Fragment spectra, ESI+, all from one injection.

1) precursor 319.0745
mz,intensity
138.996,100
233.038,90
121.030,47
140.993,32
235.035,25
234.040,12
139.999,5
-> [M+H]+, C17H15ClO4, CC(C)(Oc1ccc(C(=O)c2ccc(Cl)cc2)cc1)C(=O)O, Fenofibric acid [level 2]. Compound class: Benzenoids / Benzene and substituted derivatives. Elutes at 5.7 min.
Peaks: 121.030 = C7H5O2+ (C10H11ClO2 lost); 138.996 = C7H4ClO+ from *C(=O)c1ccc(Cl)cc1; 233.038 = C13H10ClO2+ from *Oc1ccc(C(=O)c2ccc(Cl)cc2)cc1

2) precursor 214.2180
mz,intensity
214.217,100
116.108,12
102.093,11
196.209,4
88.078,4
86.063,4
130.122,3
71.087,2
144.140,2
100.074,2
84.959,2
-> Likely formula C13H27NO ([M+H]+, ion C13H28NO+). Class: Fatty Acyls. Elutes at 6.5 min.
Ranked candidates for C13H27NO [M+H]+: N-methyldodecanamide, CCCCCCCCCCCC(=O)NC, p=0.13; Tridecanamide, CCCCCCCCCCCCC(N)=O, p=0.06; something else, p=0.81
Peaks: 71.087 = C5H11+ (C8H17NO lost); 102.093 = C5H12NO+ (C8H16 lost); 116.108 = C6H14NO+ (C7H14 lost); 130.122 = C7H16NO+ (C6H12 lost); 144.140 = C8H18NO+ (C5H10 lost); 196.209 = C13H26N+ (H2O lost); 214.217 = C13H28NO+ precursor

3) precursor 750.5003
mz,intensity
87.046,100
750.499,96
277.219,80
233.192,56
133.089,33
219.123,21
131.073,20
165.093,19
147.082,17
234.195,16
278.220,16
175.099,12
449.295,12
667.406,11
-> The ion is C38H72NO13+. Elutes at 7.1 min.
Peaks: 87.046 = C4H7O2+; 147.082 = C10H11O+; 165.093 = C10H13O2+; 175.099 = C8H15O4+; 219.123 = C10H19O5+; 233.192 = C16H25O+; 277.219 = C18H29O2+; 750.499 = C38H72NO13+ precursor

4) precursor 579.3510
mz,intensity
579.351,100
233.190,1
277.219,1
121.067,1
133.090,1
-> Likely formula C30H52O9 ([M+Na]+, ion C30H52NaO9+). This ion alone may not settle the call. Elutes at 7.2 min.
Peaks: 121.067 = C8H9O+; 233.190 = C14H26NaO+; 277.219 = C18H29O2+; 579.351 = C30H52NaO9+ precursor

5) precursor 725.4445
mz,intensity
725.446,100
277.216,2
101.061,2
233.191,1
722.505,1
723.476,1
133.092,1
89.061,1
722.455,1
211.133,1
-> Likely formula C37H66O12 ([M+Na]+, ion C37H66NaO12+). This ion alone may not settle the call. Elutes at 7.4 min.
Peaks: 89.061 = C4H9O2+; 101.061 = C5H9O2+; 277.216 = C16H30NaO2+; 725.446 = C37H66NaO12+ precursor

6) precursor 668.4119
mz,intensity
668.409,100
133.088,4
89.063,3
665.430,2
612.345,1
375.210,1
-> Unassigned. Elutes at 8.0 min.

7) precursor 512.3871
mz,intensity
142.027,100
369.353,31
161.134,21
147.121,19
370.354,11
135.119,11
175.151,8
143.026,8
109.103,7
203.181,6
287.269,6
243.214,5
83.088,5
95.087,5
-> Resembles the [M+H]+ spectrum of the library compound (CC(C)CCCC(C)C1CCC2C3CC=C4CC(OP(=O)(O)OCCN)CCC4(C)C3CCC12C, m/z 510.3707); the precursor differs by +H2. (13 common, 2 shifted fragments) Formula C29H54NO4P, [M+H]+. Treat the relationship as a lead only. Elutes at 8.1 min.
Peaks: 95.087 = C7H11+; 109.103 = C8H13+; 142.027 = C2H9NO4P+; 161.134 = C12H17+; 175.151 = C13H19+; 203.181 = C15H23+; 243.214 = C18H27+; 369.353 = C27H45+ (C2H10NO4P lost)

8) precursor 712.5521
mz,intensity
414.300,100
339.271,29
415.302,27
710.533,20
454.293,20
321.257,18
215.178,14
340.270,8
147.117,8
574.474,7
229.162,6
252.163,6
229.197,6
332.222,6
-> The ion is C44H74NO6+. Class: Steroids and steroid derivatives. Elutes at 9.8 min.
Peaks: 147.117 = C11H15+; 229.162 = C16H21O+; 229.197 = C17H25+; 252.163 = C14H22NO3+; 339.271 = C24H35O+

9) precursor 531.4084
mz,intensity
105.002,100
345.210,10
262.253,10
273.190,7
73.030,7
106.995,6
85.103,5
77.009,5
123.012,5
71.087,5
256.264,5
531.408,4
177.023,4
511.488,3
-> Likely formula C30H58O5S ([M+H]+, ion C30H59O5S+). Class: Carboxylic acids and derivatives. Elutes at 9.8 min.
Ranked candidates for C30H58O5S [M+H]+: Didodecyl 3,3'-sulphinylbispropionate, CCCCCCCCCCCCOC(=O)CC[S+]([O-])CCC(=O)OCCCCCCCCCCCC, p=0.44; CCCCCCCCCCCCOC(=O)CCSCCC(=O)OCCCCCCC(O)CCCCC, p=0.04; CCCCCCCCCCCCOC(=O)CCSCC(O)C(=O)OCCCCCCCCCCCC, p=0.03; CCCCCCCCCCCCOC(=O)CCSCCC(=O)OCCCCCCCCCCCCO (in silico), p=0.03; something else, p=0.46
Peaks: 71.087 = C5H11+; 73.030 = C3H5O2+; 85.103 = C6H13+; 105.002 = C3H5O2S+; 123.012 = C3H7O3S+; 273.190 = C15H29O2S+; 345.210 = C18H33O4S+ (C12H26O lost); 531.408 = C30H59O5S+ precursor

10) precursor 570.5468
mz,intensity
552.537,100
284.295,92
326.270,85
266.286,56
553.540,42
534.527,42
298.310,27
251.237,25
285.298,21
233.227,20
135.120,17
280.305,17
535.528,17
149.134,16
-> Likely formula C35H71NO4 ([M+H]+, ion C35H72NO4+). Class: Sphingolipids. Elutes at 10.4 min.
Peaks: 149.134 = C11H17+; 233.227 = C17H29+; 266.286 = C18H36N+; 284.295 = C18H38NO+; 534.527 = C35H68NO2+ (2 H2O lost); 552.537 = C35H70NO3+ (H2O lost)

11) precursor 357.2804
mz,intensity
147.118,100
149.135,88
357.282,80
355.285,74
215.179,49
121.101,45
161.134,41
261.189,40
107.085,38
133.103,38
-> The ion is C24H37O2+. Class: Steroids and steroid derivatives. Elutes at 10.4 min.
Peaks: 107.085 = C8H11+; 121.101 = C9H13+; 133.103 = C10H13+; 147.118 = C11H15+; 149.135 = C11H17+; 161.134 = C12H17+ (C12H20O2 lost); 357.282 = C24H37O2+ precursor

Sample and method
Source: Homo sapiens
MS platform: maXis
Preparation in this study: Feces extracted in 50% MeOH with sulfamethazine, diluted 10x, C18 reversed-phase UHPLC on a Bruker maXis Impact QTOF.
Method: C18 RP-UHPLC, Bruker maXis Impact
Clinical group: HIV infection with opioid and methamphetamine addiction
Extract: 50% methanol
Material: feces
Treatment: with buffer
Title: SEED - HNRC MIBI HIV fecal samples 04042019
Tags: CMI, SEED, HIV, fecal, Human
